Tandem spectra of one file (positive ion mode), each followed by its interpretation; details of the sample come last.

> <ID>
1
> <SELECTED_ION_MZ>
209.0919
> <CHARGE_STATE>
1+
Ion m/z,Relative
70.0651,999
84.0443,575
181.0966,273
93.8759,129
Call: The ion is C10H13N2O3+. Class: Carboxylic acids and derivatives. tR 18.5 min. Collision energy 50.
Possible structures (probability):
  1,7-diazatricyclo[7.3.0.03,7]dodecane-2,6,8-trione, O=C1C2CCC(=O)N2C(=O)C2CCCN12 as [M+H]+ 0.21
  Cyclo(Pro-Glu), O=C(O)CCC1NC(=O)C2CCCN2C1=O as [M+H-H2O]+ 0.10
  PyroGlu-Pro, O=C1CCC(C(=O)N2CCCC2C(=O)O)N1 as [M+H-H2O]+ 0.06
  not listed 0.63
Peak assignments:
  70.0651: C4H8N+
  84.0443: C4H6NO+
  181.0966: C9H13N2O2+ (CO lost)

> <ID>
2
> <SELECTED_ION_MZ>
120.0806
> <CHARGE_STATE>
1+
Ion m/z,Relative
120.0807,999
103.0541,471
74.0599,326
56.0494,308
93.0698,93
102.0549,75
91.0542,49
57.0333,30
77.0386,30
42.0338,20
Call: The ion is C8H10N+. May be an in-source fragment. tR 18.5 min. Collision energy 50.
Peak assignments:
  42.0338: C2H4N+ (C6H6 lost)
  56.0494: C3H6N+ (C5H4 lost)
  77.0386: C6H5+ (C2H5N lost)
  91.0542: C7H7+ (CH3N lost)
  93.0698: C7H9+ (HCN lost)
  103.0541: C8H7+ (NH3 lost)
  120.0807: C8H10N+ (precursor)

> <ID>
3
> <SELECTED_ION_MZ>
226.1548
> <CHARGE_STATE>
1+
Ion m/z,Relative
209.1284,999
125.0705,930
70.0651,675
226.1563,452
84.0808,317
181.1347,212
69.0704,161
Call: C11H20N3O2+; most likely C11H19N3O2 as [M+H]+. No structure assigned. Class: Carboxylic acids and derivatives. tR 18.5 min. Collision energy 50.
Possible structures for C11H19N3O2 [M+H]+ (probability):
  NCCCCC1NC(=O)C2CCCN2C1=O 0.30
  not listed 0.70
Peak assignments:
  69.0704: C5H9+
  70.0651: C4H8N+
  84.0808: C5H10N+
  125.0705: C6H9N2O+
  209.1284: C11H17N2O2+ (NH3 lost)
  226.1563: C11H20N3O2+ (precursor)

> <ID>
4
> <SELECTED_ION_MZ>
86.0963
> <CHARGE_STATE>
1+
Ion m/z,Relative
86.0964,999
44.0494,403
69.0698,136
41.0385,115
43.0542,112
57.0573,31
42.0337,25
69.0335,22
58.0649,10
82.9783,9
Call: The ion is C5H12N+. May be an in-source fragment. tR 18.5 min. Collision energy 50.
Peak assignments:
  41.0385: C3H5+ (C2H7N lost)
  42.0337: C2H4N+ (C3H8 lost)
  43.0542: C3H7+ (C2H5N lost)
  44.0494: C2H6N+ (C3H6 lost)
  69.0698: C5H9+ (NH3 lost)
  86.0964: C5H12N+ (precursor)

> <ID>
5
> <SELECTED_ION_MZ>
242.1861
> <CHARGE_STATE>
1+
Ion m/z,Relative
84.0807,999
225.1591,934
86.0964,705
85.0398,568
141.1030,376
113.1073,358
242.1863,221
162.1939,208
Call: The ion is C12H24N3O2+. tR 18.5 min. Collision energy 50.
Peak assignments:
  84.0807: C5H10N+
  85.0398: C3H5N2O+
  86.0964: C5H12N+
  113.1073: C6H13N2+
  141.1030: C7H13N2O+
  225.1591: C12H21N2O2+ (NH3 lost)
  242.1863: C12H24N3O2+ (precursor)

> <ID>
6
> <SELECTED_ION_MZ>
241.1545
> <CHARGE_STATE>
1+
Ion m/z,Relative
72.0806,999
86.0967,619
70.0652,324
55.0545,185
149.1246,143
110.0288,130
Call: The ion is C12H21N2O3+. Class: Carboxylic acids and derivatives. tR 18.5 min. Collision energy 50.
Peak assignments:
  55.0545: C4H7+
  70.0652: C4H8N+
  72.0806: C4H10N+
  86.0967: C5H12N+

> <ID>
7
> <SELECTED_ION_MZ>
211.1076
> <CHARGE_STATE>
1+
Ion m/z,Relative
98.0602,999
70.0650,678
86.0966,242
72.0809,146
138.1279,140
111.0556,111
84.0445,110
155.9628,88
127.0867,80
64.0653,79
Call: The ion is C10H15N2O3+. tR 18.5 min. Collision energy 50.
Peak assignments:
  70.0650: C4H8N+
  72.0809: C4H10N+
  84.0445: C4H6NO+
  86.0966: C5H12N+
  98.0602: C5H8NO+
  111.0556: C5H7N2O+
  127.0867: C6H11N2O+ (C4H4O2 lost)

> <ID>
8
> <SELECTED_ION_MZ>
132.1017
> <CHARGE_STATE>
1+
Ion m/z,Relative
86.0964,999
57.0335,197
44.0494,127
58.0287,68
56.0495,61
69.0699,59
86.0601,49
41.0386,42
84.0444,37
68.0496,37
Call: Level 3: C6H13NO2 | [M+H]+ | Leucine or isomer | CC(C)CC(N)C(=O)O Ambiguous: Norleucine (CCCCC(N)C(=O)O) fits too. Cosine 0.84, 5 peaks. tR 18.5 min. Collision energy 50.
Peak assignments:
  41.0386: C3H5+ (C3H9NO2 lost)
  44.0494: C2H6N+ (C4H8O2 lost)
  69.0699: C5H9+ (CH5NO2 lost)
  86.0964: C5H12N+ (CH2O2 lost)

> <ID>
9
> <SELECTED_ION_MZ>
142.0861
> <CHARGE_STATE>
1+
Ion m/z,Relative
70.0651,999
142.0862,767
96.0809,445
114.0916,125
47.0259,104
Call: The ion is C7H12NO2+. tR 18.5 min. Collision energy 50.
Possible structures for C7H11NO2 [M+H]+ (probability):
  CC1OC(=O)C2CCCN12 0.18
  not listed 0.82
Peak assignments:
  70.0651: C4H8N+ (C3H4O2 lost)
  96.0809: C6H10N+ (CH2O2 lost)
  114.0916: C6H12NO+ (CO lost)
  142.0862: C7H12NO2+ (precursor)

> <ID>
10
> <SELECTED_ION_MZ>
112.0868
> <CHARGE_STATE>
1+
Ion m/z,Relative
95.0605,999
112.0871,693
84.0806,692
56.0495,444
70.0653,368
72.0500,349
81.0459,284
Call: C5H10N3+; most likely C5H9N3 as [M+H]+. No structure assigned. tR 18.5 min. Collision energy 50.
Peak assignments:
  56.0495: C3H6N+ (C2H4N2 lost)
  70.0653: C4H8N+ (CH2N2 lost)
  95.0605: C5H7N2+ (NH3 lost)
  112.0871: C5H10N3+ (precursor)

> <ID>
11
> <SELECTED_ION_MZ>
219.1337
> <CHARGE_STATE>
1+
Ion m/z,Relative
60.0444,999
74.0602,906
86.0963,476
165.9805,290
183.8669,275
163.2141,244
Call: The ion is C9H19N2O4+. tR 18.5 min. Collision energy 50.
Peak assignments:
  60.0444: C2H6NO+
  74.0602: C3H8NO+
  86.0963: C5H12N+

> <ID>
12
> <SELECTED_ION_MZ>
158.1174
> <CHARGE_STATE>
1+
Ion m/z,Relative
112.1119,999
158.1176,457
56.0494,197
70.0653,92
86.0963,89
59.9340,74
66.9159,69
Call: C8H16NO2+; most likely C8H15NO2 as [M+H]+. No structure assigned. Class: Carboxylic acids and derivatives. tR 18.5 min. Collision energy 50.
Possible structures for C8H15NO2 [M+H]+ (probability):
  2-(ethenylamino)-4-methylpentanoic acid, C=CNC(CC(C)C)C(=O)O 0.18
  2-methyl-4-(2-methylpropyl)-1,3-oxazolidin-5-one, CC(C)CC1NC(C)OC1=O 0.09
  2-(pentylideneamino)propanoic acid, CCCCC=NC(C)C(=O)O 0.06
  C=CNC(C(=O)O)C(C)CC (in silico) 0.05
  not listed 0.62
Peak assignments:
  56.0494: C3H6N+
  70.0653: C4H8N+ (C4H8O2 lost)
  86.0963: C5H12N+ (C3H4O2 lost)
  112.1119: C7H14N+ (CH2O2 lost)
  158.1176: C8H16NO2+ (precursor)

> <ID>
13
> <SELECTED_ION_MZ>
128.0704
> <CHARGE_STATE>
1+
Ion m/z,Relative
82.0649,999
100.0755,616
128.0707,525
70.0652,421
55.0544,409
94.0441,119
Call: C6H10NO2+; most likely C6H9NO2 as [M+H]+. No structure assigned. tR 18.5 min. Collision energy 50.
Peak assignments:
  55.0544: C4H7+ (C2H3NO2 lost)
  70.0652: C4H8N+ (C2H2O2 lost)
  82.0649: C5H8N+ (CH2O2 lost)
  100.0755: C5H10NO+ (CO lost)
  128.0707: C6H10NO2+ (precursor)

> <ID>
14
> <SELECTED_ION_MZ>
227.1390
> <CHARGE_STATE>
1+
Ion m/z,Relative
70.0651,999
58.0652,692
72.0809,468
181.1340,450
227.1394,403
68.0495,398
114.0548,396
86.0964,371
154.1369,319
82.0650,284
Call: C11H19N2O3+; most likely C11H18N2O3 as [M+H]+. No structure assigned. Class: Carboxylic acids and derivatives. tR 18.5 min. Collision energy 50.
Possible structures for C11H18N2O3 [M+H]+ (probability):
  cyclo(L-Leu-L-4-Hyp), CC(C)CC1NC(=O)C2CC(O)CN2C1=O 0.12
  CC(C)CC1NC(=O)C2C(O)CCN2C1=O 0.10
  CCC(C)C1NC(=O)C2C(O)CCN2C1=O 0.07
  CCC(C)C1NC(=O)C2CCC(O)N2C1=O 0.04
  Staphyloamide A, CCC(C)C1NC(=O)C2(O)CCCN2C1=O 0.04
  not listed 0.63
Peak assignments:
  58.0652: C3H8N+
  68.0495: C4H6N+
  70.0651: C4H8N+
  72.0809: C4H10N+
  82.0650: C5H8N+
  86.0964: C5H12N+
  114.0548: C5H8NO2+
  181.1340: C10H17N2O+ (CH2O2 lost)
  227.1394: C11H19N2O3+ (precursor)

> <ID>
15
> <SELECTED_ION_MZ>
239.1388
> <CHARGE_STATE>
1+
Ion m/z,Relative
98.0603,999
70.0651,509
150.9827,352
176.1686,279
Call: The ion is C12H19N2O3+. tR 18.5 min. Collision energy 50.
Peak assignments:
  70.0651: C4H8N+
  98.0603: C5H8NO+

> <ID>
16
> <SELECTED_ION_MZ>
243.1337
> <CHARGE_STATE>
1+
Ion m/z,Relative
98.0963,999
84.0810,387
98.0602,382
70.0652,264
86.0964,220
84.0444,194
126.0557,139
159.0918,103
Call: The ion is C11H19N2O4+. tR 18.5 min. Collision energy 50.
Peak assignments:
  70.0652: C4H8N+
  84.0444: C4H6NO+
  84.0810: C5H10N+
  86.0964: C5H12N+
  98.0602: C5H8NO+
  98.0963: C6H12N+
  126.0557: C6H8NO2+
  159.0918: C10H11N2+ (CH8O4 lost)

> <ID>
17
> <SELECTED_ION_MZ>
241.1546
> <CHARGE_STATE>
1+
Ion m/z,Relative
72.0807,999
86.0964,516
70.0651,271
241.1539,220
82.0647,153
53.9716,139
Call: The ion is C12H21N2O3+. Class: Carboxylic acids and derivatives. tR 18.4 min. Collision energy 50.
Peak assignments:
  70.0651: C4H8N+
  72.0807: C4H10N+
  82.0647: C5H8N+
  86.0964: C5H12N+
  241.1539: C12H21N2O3+ (precursor)

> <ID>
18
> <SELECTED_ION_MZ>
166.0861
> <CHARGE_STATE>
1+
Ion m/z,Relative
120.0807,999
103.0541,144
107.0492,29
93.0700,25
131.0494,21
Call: [M+H]+ of Phenylalanine (C9H11NO2); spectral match. NC(Cc1ccccc1)C(=O)O. tR 18.5 min. Collision energy 50.
Peak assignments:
  93.0700: C7H9+ (C2H3NO2 lost)
  103.0541: C8H7+ (CH5NO2 lost)
  107.0492: C7H7O+ (C2H5NO lost)
  120.0807: C8H10N+ (CH2O2 lost)
  131.0494: C9H7O+ (H2O + NH3 lost)

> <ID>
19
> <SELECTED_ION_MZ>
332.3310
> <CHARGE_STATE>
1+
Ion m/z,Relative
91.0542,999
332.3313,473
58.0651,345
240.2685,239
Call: Benzyl-dimethyl-tetradecylammonium, CCCCCCCCCCCCCC[N+](C)(C)Cc1ccccc1 or a close isomer (C23H42N, [M]+). Class: Benzene and substituted derivatives. tR 18.5 min. Collision energy 50.
Possible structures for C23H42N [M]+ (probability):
  Benzyl-dimethyl-tetradecylammonium, CCCCCCCCCCCCCC[N+](C)(C)Cc1ccccc1 0.97
  not listed 0.03
Peak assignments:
  58.0651: C3H8N+
  91.0542: C7H7+
  240.2685: C16H34N+ (C7H8 lost)
  332.3313: C23H42N+ (precursor)

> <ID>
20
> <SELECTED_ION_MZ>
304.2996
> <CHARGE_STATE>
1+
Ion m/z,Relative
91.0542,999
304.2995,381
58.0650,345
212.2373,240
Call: The ion is C21H38N+. Class: Benzene and substituted derivatives. tR 18.5 min. Collision energy 50.
Peak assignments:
  58.0650: C3H8N+
  91.0542: C7H7+
  212.2373: C14H30N+ (C7H8 lost)
  304.2995: C21H38N+ (precursor)

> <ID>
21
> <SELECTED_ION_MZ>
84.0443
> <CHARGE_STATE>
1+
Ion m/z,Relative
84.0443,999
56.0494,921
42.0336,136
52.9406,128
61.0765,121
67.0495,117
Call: The ion is C4H6NO+. tR 18.4 min. Collision energy 50.
Peak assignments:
  42.0336: C2H4N+ (C2H2O lost)
  56.0494: C3H6N+ (CO lost)
  84.0443: C4H6NO+ (precursor)

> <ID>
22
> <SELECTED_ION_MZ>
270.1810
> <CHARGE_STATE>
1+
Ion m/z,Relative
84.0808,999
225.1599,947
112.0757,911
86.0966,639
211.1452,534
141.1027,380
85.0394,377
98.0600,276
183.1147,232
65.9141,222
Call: The ion is C13H24N3O3+. Class: Carboxylic acids and derivatives. tR 18.5 min. Collision energy 50.
Peak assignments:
  84.0808: C5H10N+
  85.0394: C3H5N2O+
  86.0966: C5H12N+
  98.0600: C5H8NO+
  112.0757: C6H10NO+
  141.1027: C7H13N2O+
  225.1599: C12H21N2O2+ (CH3NO lost)

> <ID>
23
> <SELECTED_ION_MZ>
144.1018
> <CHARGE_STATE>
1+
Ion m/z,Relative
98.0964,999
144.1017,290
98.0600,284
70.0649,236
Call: The ion is C7H14NO2+. tR 18.5 min. Collision energy 50.
Peak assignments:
  70.0649: C4H8N+ (C3H6O2 lost)
  98.0600: C5H8NO+ (C2H6O lost)
  98.0964: C6H12N+ (CH2O2 lost)
  144.1017: C7H14NO2+ (precursor)

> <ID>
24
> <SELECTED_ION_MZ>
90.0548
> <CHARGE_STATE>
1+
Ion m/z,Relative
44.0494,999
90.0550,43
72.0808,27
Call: The ion is C3H8NO2+. tR 18.5 min. Collision energy 50.
Possible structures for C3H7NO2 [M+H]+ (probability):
  Alanine, CC(N)C(=O)O 0.26
  beta-Alanine, NCCC(=O)O 0.04
  Sarcosine, CNCC(=O)O 0.04
  not listed 0.66
Peak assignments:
  44.0494: C2H6N+ (CH2O2 lost)
  90.0550: C3H8NO2+ (precursor)

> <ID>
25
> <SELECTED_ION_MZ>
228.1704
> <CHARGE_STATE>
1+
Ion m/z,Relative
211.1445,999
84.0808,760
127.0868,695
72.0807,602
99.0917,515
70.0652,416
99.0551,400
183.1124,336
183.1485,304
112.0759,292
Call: The ion is C11H22N3O2+. tR 18.4 min. Collision energy 50.
Peak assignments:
  70.0652: C4H8N+
  72.0807: C4H10N+
  84.0808: C5H10N+
  99.0551: C4H7N2O+
  99.0917: C5H11N2+
  112.0759: C6H10NO+
  127.0868: C6H11N2O+
  183.1124: C9H15N2O2+ (C2H7N lost)
  183.1485: C10H19N2O+ (CH3NO lost)
  211.1445: C11H19N2O2+ (NH3 lost)

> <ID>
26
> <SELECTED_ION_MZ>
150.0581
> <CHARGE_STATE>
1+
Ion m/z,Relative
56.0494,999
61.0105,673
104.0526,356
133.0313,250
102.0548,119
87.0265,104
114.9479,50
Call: Putatively Methionine (C5H11NO2S, [M+H]+): CSCCC(N)C(=O)O No standard was run, so an isomer is possible. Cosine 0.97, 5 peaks. tR 18.5 min. Collision energy 50.
Peak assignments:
  56.0494: C3H6N+ (C2H6O2S lost)
  61.0105: C2H5S+ (C3H7NO2 lost)
  102.0548: C4H8NO2+ (CH4S lost)
  104.0526: C4H10NS+ (CH2O2 lost)
  133.0313: C5H9O2S+ (NH3 lost)

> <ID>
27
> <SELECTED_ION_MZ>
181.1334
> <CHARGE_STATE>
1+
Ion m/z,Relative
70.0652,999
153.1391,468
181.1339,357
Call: The ion is C10H17N2O+. tR 18.5 min. Collision energy 50.
Peak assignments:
  70.0652: C4H8N+
  153.1391: C9H17N2+ (CO lost)
  181.1339: C10H17N2O+ (precursor)

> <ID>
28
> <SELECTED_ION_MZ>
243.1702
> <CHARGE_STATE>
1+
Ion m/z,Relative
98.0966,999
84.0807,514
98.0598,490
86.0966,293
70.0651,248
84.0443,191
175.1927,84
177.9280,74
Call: The ion is C12H23N2O3+. tR 18.5 min. Collision energy 50.
Peak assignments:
  70.0651: C4H8N+
  84.0443: C4H6NO+
  84.0807: C5H10N+
  86.0966: C5H12N+
  98.0598: C5H8NO+
  98.0966: C6H12N+

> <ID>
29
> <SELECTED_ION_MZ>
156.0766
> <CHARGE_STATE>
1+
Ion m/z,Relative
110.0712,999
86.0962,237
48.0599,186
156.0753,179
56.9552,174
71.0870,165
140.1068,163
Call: C6H10N3O2+; most likely C6H9N3O2 as [M+H]+. No structure assigned. tR 18.5 min. Collision energy 50.
Possible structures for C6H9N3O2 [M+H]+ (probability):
  histidine, NC(Cc1c[nH]cn1)C(=O)O 0.45
  3-(1-Pyrazolyl)-alanine, NC(Cn1cccn1)C(=O)O 0.03
  not listed 0.52
Peak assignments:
  110.0712: C5H8N3+ (CH2O2 lost)
  156.0753: C6H10N3O2+ (precursor)

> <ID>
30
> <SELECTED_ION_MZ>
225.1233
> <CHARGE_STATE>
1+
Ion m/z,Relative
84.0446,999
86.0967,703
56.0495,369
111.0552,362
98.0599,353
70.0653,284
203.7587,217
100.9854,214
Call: The ion is C11H17N2O3+. tR 18.5 min. Collision energy 50.
Peak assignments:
  56.0495: C3H6N+
  70.0653: C4H8N+
  84.0446: C4H6NO+
  86.0967: C5H12N+
  98.0599: C5H8NO+
  111.0552: C5H7N2O+

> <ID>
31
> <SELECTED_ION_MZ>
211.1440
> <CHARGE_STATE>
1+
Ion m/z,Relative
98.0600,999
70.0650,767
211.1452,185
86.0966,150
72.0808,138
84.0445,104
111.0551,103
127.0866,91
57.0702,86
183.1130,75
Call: The ion is C11H19N2O2+. Class: Carboxylic acids and derivatives. tR 18.5 min. Collision energy 50.
Peak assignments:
  57.0702: C4H9+
  70.0650: C4H8N+
  72.0808: C4H10N+
  84.0445: C4H6NO+
  86.0966: C5H12N+
  98.0600: C5H8NO+
  111.0551: C5H7N2O+
  127.0866: C6H11N2O+ (C5H8O lost)
  183.1130: C9H15N2O2+ (C2H4 lost)
  211.1452: C11H19N2O2+ (precursor)

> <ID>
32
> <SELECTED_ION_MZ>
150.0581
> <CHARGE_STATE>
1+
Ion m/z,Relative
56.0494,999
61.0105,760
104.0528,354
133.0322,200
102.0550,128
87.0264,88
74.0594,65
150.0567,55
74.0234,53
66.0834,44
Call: Putatively Methionine (C5H11NO2S, [M+H]+): CSCCC(N)C(=O)O Stereochemistry is not determined. Belongs to Organic acids and derivatives > Carboxylic acids and derivatives. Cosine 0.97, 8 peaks. tR 18.5 min. Collision energy 50.
Peak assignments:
  56.0494: C3H6N+ (C2H6O2S lost)
  61.0105: C2H5S+ (C3H7NO2 lost)
  74.0234: C2H4NO2+ (C3H8S lost)
  74.0594: C3H8NO+ (C2H4OS lost)
  87.0264: C4H7S+ (CH5NO2 lost)
  102.0550: C4H8NO2+ (CH4S lost)
  104.0528: C4H10NS+ (CH2O2 lost)
  133.0322: C5H9O2S+ (NH3 lost)
  150.0567: C5H12NO2S+ (precursor)

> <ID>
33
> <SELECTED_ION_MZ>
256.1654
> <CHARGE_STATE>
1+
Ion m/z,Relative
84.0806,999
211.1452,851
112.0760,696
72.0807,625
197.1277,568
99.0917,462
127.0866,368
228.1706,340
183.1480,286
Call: The ion is C12H22N3O3+. Class: Carboxylic acids and derivatives. tR 18.5 min. Collision energy 50.
Peak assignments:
  72.0807: C4H10N+
  84.0806: C5H10N+
  99.0917: C5H11N2+
  112.0760: C6H10NO+
  127.0866: C6H11N2O+
  197.1277: C10H17N2O2+ (C2H5NO lost)
  228.1706: C11H22N3O2+ (CO lost)

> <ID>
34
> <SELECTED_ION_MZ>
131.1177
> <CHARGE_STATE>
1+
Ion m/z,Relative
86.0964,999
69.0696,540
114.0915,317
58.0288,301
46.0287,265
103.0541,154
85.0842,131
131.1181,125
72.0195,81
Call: C6H15N2O+; most likely C6H14N2O as [M+H]+. No structure assigned. Class: Carboxylic acids and derivatives. tR 18.5 min. Collision energy 50.
Possible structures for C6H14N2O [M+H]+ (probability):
  N-(5-aminopentyl)formamide, NCCCCCNC=O 0.45
  not listed 0.55
Peak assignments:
  46.0287: CH4NO+ (C5H11N lost)
  58.0288: C2H4NO+ (C4H11N lost)
  69.0696: C5H9+ (CH6N2O lost)
  86.0964: C5H12N+ (CH3NO lost)
  114.0915: C6H12NO+ (NH3 lost)
  131.1181: C6H15N2O+ (precursor)

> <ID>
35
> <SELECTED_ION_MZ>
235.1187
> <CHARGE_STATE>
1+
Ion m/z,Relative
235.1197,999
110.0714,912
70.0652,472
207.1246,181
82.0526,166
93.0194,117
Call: The ion is C11H15N4O2+. Class: Carboxylic acids and derivatives. tR 18.5 min. Collision energy 50.
Peak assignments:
  70.0652: C4H8N+
  110.0714: C5H8N3+
  207.1246: C10H15N4O+ (CO lost)
  235.1197: C11H15N4O2+ (precursor)

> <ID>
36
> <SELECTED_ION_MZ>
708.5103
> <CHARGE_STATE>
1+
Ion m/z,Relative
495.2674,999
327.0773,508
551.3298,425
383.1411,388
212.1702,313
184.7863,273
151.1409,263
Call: No confident match or formula. tR 18.5 min. Collision energy 50.

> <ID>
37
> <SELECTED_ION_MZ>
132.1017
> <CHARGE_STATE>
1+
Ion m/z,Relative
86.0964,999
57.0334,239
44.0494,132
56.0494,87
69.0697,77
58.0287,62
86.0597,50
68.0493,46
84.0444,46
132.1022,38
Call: C6H13NO2, [M+H]+: Leucine or an isomer (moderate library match). CC(C)CC(N)C(=O)O. (Organic acids and derivatives > Carboxylic acids and derivatives). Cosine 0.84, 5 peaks. tR 18.4 min. Collision energy 50.
Peak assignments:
  44.0494: C2H6N+ (C4H8O2 lost)
  69.0697: C5H9+ (CH5NO2 lost)
  86.0964: C5H12N+ (CH2O2 lost)
  132.1022: C6H14NO2+ (precursor)

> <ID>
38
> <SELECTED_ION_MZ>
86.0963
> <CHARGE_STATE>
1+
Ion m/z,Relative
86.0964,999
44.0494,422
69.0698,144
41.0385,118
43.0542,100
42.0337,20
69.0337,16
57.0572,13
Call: The ion is C5H12N+. May be an in-source fragment. tR 18.5 min. Collision energy 50.
Peak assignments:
  41.0385: C3H5+ (C2H7N lost)
  42.0337: C2H4N+ (C3H8 lost)
  43.0542: C3H7+ (C2H5N lost)
  44.0494: C2H6N+ (C3H6 lost)
  69.0698: C5H9+ (NH3 lost)
  86.0964: C5H12N+ (precursor)

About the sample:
Mass spectrometer: Thermo Orbitrap Exploris 240
Run type: blank
This injection: material: Bacterial cells
Title: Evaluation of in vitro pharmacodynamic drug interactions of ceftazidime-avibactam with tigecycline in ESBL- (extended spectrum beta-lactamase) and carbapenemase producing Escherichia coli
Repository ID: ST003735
